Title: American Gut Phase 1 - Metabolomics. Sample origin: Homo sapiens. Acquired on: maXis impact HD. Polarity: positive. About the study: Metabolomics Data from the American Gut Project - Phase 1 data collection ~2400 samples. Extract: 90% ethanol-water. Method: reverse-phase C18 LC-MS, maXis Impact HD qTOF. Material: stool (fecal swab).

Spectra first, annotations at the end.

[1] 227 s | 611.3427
87.0448:154[C4H7O2+] 89.0609:420 131.0677:77 133.0859:532 155.0984:77 166.0941:83 177.1144:251 178.1151:124 194.0894:67 211.1232:63[C14H15N2+] 222.1485:76[C13H20NO2+] 231.1158:60[C18H15+] 265.1648:77 274.1839:55 285.1627:96[C22H21+] 295.6971:63 301.1515:115 309.1982:59 329.1450:87[C13H21N4O6+] 331.1642:79[C18H23N2O4+] 343.1683:216[C24H23O2+] 344.1718:424 345.1795:110[C19H25N2O4+] 353.2148:73 466.2311:67[C26H32N3O5+ (loss of C7H15NO2)] 467.2358:58 468.2509:639 469.2523:191 470.2547:60 593.3361:382 594.3387:236[C33H46N4O6+•] 595.3447:69 601.8341:55 609.3473:159 609.7658:56 611.3429:999[precursor]
[2] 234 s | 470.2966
87.0441:116[C4H7O2+] 89.0596:743[C4H9O2+] 90.0643:146 102.0689:317 103.0386:189[C4H7O3+] 124.0793:390 128.0816:81 133.0852:700 144.0798:215 146.0954:158 147.1191:97 155.1017:169 166.0884:270 168.1040:81 177.1119:435[C8H17O4+] 197.1183:179[C14H15N+•] 199.1233:89 201.1604:77 210.1132:106[C11H16NO3+] 211.1234:89 215.1304:999[C14H17NO+•] 216.1278:179 221.1372:234[C10H21O5+] 232.1355:95 241.1442:87[C13H21O4+] 303.1790:207 347.2078:79 349.1909:106 403.0284:81 419.2235:75 435.2513:376 436.2652:75 453.2696:223[C21H41O10+ (loss of NH3)] 454.2756:126 467.1947:77 470.2918:132[precursor]
[3] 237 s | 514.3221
87.0432:48[C4H7O2+] 89.0599:393[C4H9O2+] 97.1008:36 102.0680:68 117.0932:38 124.0807:105 131.0721:36 133.0873:517 144.0781:101 146.0946:52 155.0976:38 166.0912:141 177.1145:177[C11H15NO+•] 188.1020:55 197.1147:33 199.1208:117 210.1192:53 215.0894:35 215.1279:999[C11H19O4+] 216.1324:132 217.1365:35 221.1390:98[C10H21O5+] 259.1512:85 264.8428:34 300.1891:52 303.1461:33 303.1834:154 329.1961:38 347.2051:58 391.2334:49 479.2878:357 480.2872:64 497.2943:212[C23H45O11+ (loss of NH3)] 498.2927:69[C22H44NO11+ (loss of CH4)] 511.9439:66 514.3240:348[precursor]
[4] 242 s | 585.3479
87.0444:54[C4H7O2+] 89.0603:198[C4H9O2+] 125.0960:56[C8H13O+] 133.0849:137 177.1136:143 178.1169:68 188.0930:43 197.1200:92 199.1328:46[C11H19O3+] 210.1176:58 215.1273:999[C11H19O4+] 216.1346:134 221.1449:64 232.1334:77 254.1470:58 259.1537:89[C13H23O5+] 265.1635:39 303.1811:168[C15H27O6+] 304.1821:43 320.1951:36 329.2105:39 347.2025:100 391.2284:41 435.2672:79 523.3122:41[C25H47O11+ (loss of C2H6O2)] 526.0073:36 558.0172:60 567.3380:215[C27H51O12+ (loss of H2O)] 568.3426:62 569.3404:38 578.0113:48 579.3301:54 579.6637:62 580.0034:64 580.3351:39 585.3441:217[precursor]
[5] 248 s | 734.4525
87.0457:17 89.0599:76[C4H9O2+] 103.0399:12 115.0754:13 125.0954:15 131.0707:27[C6H11O3+] 133.0849:89 177.1123:42[C8H17O4+] 197.1155:22 215.1277:574[C11H19O4+] 216.0921:20 216.1286:54 217.1332:14 241.1401:30 259.1541:67[C13H23O5+] 277.0926:13 283.2066:13 285.1669:19 303.1837:49 304.1790:15 329.2033:18 347.2051:39[C17H31O7+] 348.2086:15 391.2282:15 435.2547:13 473.0444:13 479.2890:16 551.2920:14 645.3657:14 686.1941:16 699.4152:65[C33H63O15+ (loss of H2O + NH3)] 700.4415:15 717.4265:112[C33H65O16+ (loss of NH3)] 718.4312:25 731.3716:20 734.4540:999[precursor]
[6] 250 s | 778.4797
89.0593:58[C4H9O2+] 115.9184:18 117.0710:14 133.0868:115 177.1124:48[C8H17O4+] 195.1224:15 197.1157:40[C11H17O3+] 198.1224:18 213.1525:15 215.1278:485[C11H19O4+] 216.1317:76 259.1516:61 260.1696:21 265.7386:15 268.1425:15 286.1416:18 296.9089:16 303.1801:105[C15H27O6+] 347.2054:49[C17H31O7+] 361.2131:19 402.2364:14 435.2571:23 475.2169:15 479.3003:19 483.2390:16 532.3455:23 676.0382:17 706.0870:21 743.4368:41[C35H67O16+ (loss of H2O + NH3)] 744.4561:16 761.4543:53[C35H69O17+ (loss of NH3)] 762.4466:36[C34H68NO17+ (loss of CH4)] 767.4984:15 772.4599:20 776.9621:16 778.4788:999[precursor]
[7] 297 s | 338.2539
133.0892:20 171.1384:999[C10H19O2+ (loss of C6H17NO4)] 172.1416:110 195.1340:21 321.2271:114[C16H33O6+ (loss of NH3)] 322.2318:38
[8] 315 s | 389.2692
97.0656:24 119.0863:32 121.1025:24 130.0776:26 131.0828:21 133.1032:54 145.1001:61[C11H13+] 147.1175:135[C11H15+] 149.1303:31 160.1180:43 165.1303:83 197.1310:42[C15H17+ (loss of C9H20O4)] 199.1483:75[C15H19+ (loss of C9H18O4)] 203.1404:22 213.1637:86[C16H21+ (loss of C8H16O4)] 229.1640:38 231.1742:23 235.1579:21 239.1776:23 259.1640:29 273.1426:24 307.2438:59 308.2467:21 323.2504:25 325.2523:260[C23H33O+ (loss of CH2O2 + H2O)] 326.2620:75 329.1912:22 335.2375:87[C24H31O+ (loss of 3 H2O)] 336.2511:21 353.2484:146[C24H33O2+ (loss of 2 H2O)] 354.2524:60 371.2591:999[C24H35O3+ (loss of H2O)] 372.2629:250 373.2557:34 387.2228:30 389.2699:80[precursor]
[9] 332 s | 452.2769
133.0875:48 155.0165:51 161.1367:40 171.1371:98[C10H19O2+] 184.0091:52 212.1319:52 216.0627:105[C5H15NO6P+] 237.2266:74 243.1921:41 246.1674:57 280.2625:132[C18H34NO+ (loss of C3H9O6P)] 282.2588:47 293.9838:45 297.1650:41 298.3336:52 309.2483:58 311.2589:999[C19H35O3+ (loss of C2H8NO4P)] 312.2588:198 323.2560:52[C20H35O3+ (loss of CH8NO4P)] 357.1604:82 368.1560:45 369.1448:65 385.1052:47 391.2281:195 392.2324:79 393.2351:41 405.1588:105 416.1557:42 423.1745:74 427.1550:62 428.1764:76 434.2644:156[C21H41NO6P+ (loss of H2O)] 435.2803:41 435.3225:75 444.1553:67 452.2751:457[precursor]
[10] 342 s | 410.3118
199.1696:999[C12H23O2+] 200.1736:119 393.2833:133[C20H41O7+ (loss of NH3)] 394.3007:29 410.3122:22[precursor]
[11] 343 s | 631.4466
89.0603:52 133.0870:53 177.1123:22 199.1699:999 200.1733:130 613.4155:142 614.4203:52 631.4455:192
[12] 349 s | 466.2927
95.0868:27 98.9820:32 142.0208:25 148.0910:22 155.0108:62[C3H8O5P+] 190.0718:23 216.0668:103 229.0444:38 251.2363:31 294.2796:109[C19H36NO+ (loss of C3H9O6P)] 313.2783:30 325.2732:999[C20H37O3+ (loss of C2H8NO4P)] 326.2775:197 327.2821:76 396.2958:27 405.2399:52[C20H38O6P+ (loss of C2H7NO)] 419.1714:21 419.7933:23 448.2807:134[C22H43NO6P+ (loss of H2O)] 449.2792:63 450.2869:28 466.2910:426[precursor]
[13] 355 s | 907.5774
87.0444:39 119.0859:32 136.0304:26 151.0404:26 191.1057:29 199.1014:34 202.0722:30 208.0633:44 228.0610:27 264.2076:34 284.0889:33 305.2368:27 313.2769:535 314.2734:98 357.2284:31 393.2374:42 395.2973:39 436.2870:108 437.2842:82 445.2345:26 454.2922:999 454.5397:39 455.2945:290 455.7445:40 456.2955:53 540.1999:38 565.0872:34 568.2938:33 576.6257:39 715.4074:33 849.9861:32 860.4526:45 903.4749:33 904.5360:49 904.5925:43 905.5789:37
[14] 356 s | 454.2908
216.0643:47 282.2809:62 283.2864:22 313.2744:999[C19H37O3+ (loss of C2H8NO4P)] 314.2777:192 315.2813:31 393.2405:67[C19H38O6P+ (loss of C2H7NO)] 394.2456:31 436.2823:192[C21H43NO6P+ (loss of H2O)] 437.2870:42 452.2332:33 454.2922:608[precursor]
[15] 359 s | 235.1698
83.0885:6 95.0466:6 123.0441:17[C7H7O2+ (loss of C8H16)] 147.0481:6 151.0623:6 179.1072:108[C11H15O2+ (loss of C4H8)] 235.1692:999[precursor]
[16] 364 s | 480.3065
83.0882:69 84.0422:35 87.0399:30 127.0118:40 135.1141:36 139.1435:27 146.0946:45 150.1259:35 155.0115:46 165.0954:45 173.0211:44[C3H10O6P+] 181.0721:33 192.1098:44 208.1034:41 210.1117:40 216.0617:30 227.2012:41[C14H27O2+] 265.2531:70[C18H33O+] 308.2955:62[C20H38NO+ (loss of C3H9O6P)] 309.3022:33 314.3475:33 321.1888:30 339.2897:999[C21H39O3+ (loss of C2H8NO4P)] 340.2926:251 341.2998:47 391.8739:30 419.2491:180 425.3378:83 434.2177:31 436.3113:38 442.3202:35 462.2991:306[C23H45NO6P+ (loss of H2O)] 463.2970:73 465.3069:38 478.2792:34 480.3094:885[precursor]
[17] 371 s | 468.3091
98.0601:33 98.9832:49[H4O4P+] 133.0872:74 155.0077:57 192.0694:66 197.0252:41 198.0589:42 210.1556:41 216.0629:74[C5H15NO6P+] 229.0447:59 234.2023:42 240.2731:36 282.3086:39 285.2122:38 287.2433:36 296.2988:111 327.2910:999 328.2920:139 330.3002:47[C19H40NO3+ (loss of C3H7O4P)] 332.1455:41 347.2188:55 347.2542:45 350.6999:40 353.1650:53 385.1983:41 405.2669:34 407.2567:150[C20H40O6P+ (loss of C2H7NO)] 408.2501:94[C19H39NO6P+ (loss of C3H8O)] 442.1943:39 450.2937:167 451.3015:74 465.3343:36 465.9119:40 466.2426:41 466.3040:46 468.3058:678
[18] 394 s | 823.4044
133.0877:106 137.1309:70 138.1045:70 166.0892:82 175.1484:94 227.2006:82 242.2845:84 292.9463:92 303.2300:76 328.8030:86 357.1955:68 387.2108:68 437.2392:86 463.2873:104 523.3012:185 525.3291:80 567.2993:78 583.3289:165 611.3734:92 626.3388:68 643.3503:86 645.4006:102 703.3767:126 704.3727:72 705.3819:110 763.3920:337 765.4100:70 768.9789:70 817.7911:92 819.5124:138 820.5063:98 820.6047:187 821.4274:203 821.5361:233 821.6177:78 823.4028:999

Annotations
1 (611.3427): Ion C33H47N4O7+, likely [M+H]+ of C33H46N4O7; structure open. Likely class: Tetrapyrroles and derivatives.
2 (470.2966): The ion is C21H44NO10+. Confidence 0.95.
3 (514.3221): Ion C23H48NO11+, likely [M+NH4]+ of C23H44O11; structure open. Confidence 0.92.
Structure candidates for C23H44O11 [M+NH4]+, most likely first: 0.20 O=C(O)CCCCCCCC(=O)OCCOCCOCCOCCOCCOCCOCCO (in silico); 0.80 something else
4 (585.3479): Ion C27H53O13+, likely [M+H]+ of C27H52O13; structure open. Confidence 0.91.
Structure candidates for C27H52O13 [M+H]+, most likely first: 0.17 O=C(O)CCCCCCCC(=O)OCCOCCOCCOCCOCCOCCOCCOCCOCCO (in silico); 0.04 O=C(CCCCCCCC(=O)OCCOCCOCCOCCOCCO)OCCOCCOCCOCCO (in silico); 0.79 something else
5 (734.4525): Ion C33H68NO16+, likely [M+NH4]+ of C33H64O16; structure open. Confidence 0.93.
Structure candidates for C33H64O16 [M+NH4]+, most likely first: 0.19 O=C(O)CCCCCCCC(=O)OCCOCCOCCOCCOCCOCCOCCOCCOCCOCCOCCOCCO (in silico); 0.81 something else
6 (778.4797): Ion C35H72NO17+, likely [M+NH4]+ of C35H68O17; structure open. Confidence 0.94.
Structure candidates for C35H68O17 [M+NH4]+, most likely first: 0.20 O=C(O)CCCCCCCC(=O)OCCOCCOCCOCCOCCOCCOCCOCCOCCOCCOCCOCCOCCO (in silico); 0.80 something else
7 (338.2539): The ion is C16H36NO6+. Another ion of the same compound would help confirm this.
8 (389.2692): The ion is C24H37O4+. Likely class: Steroids and steroid derivatives. Confidence 1.00.
9 (452.2769): Lipid: LPE 16:1 (C21H42NO7P, [M+H]+).
10 (410.3118): Ion C20H44NO7+, likely [M+NH4]+ of C20H40O7; structure open. Likely class: Fatty Acyls. Confidence 0.99.
Structure candidates for C20H40O7 [M+NH4]+, most likely first: 0.41 CCCCCCCCCC(=O)OCCOCCOCCOCCOCCO; 0.59 something else
11 (631.4466): No annotation.
12 (466.2927): [M+H]+ of LPE 17:1, C22H44NO7P (rule-based lipid annotation).
13 (907.5774): The ion is C42H89N2O14P2+. Likely class: Glycerophospholipids.
14 (454.2908): lysophosphatidylethanolamine; LPE 16:0; C21H44NO7P; [M+H]+.
15 (235.1698): Ion C15H23O2+, likely [M+H]+ of C15H22O2; structure open.
Structure candidates for C15H22O2 [M+H]+, most likely first: 0.11 butyl 4-tert-butylbenzoate, CCCCOC(=O)c1ccc(C(C)(C)C)cc1; 0.04 CCc1ccc(C(=O)OC(CC)C(C)C)cc1; 0.04 heptyl 2-methylbenzoate, CCCCCCCOC(=O)c1ccccc1C; 0.81 something else
16 (480.3065): [M+H]+ of LPE 18:1, C23H46NO7P (rule-based lipid annotation).
17 (468.3091): Level 3: LPE 17:0 | C22H46NO7P | [M+H]+.
18 (823.4044): No annotation.
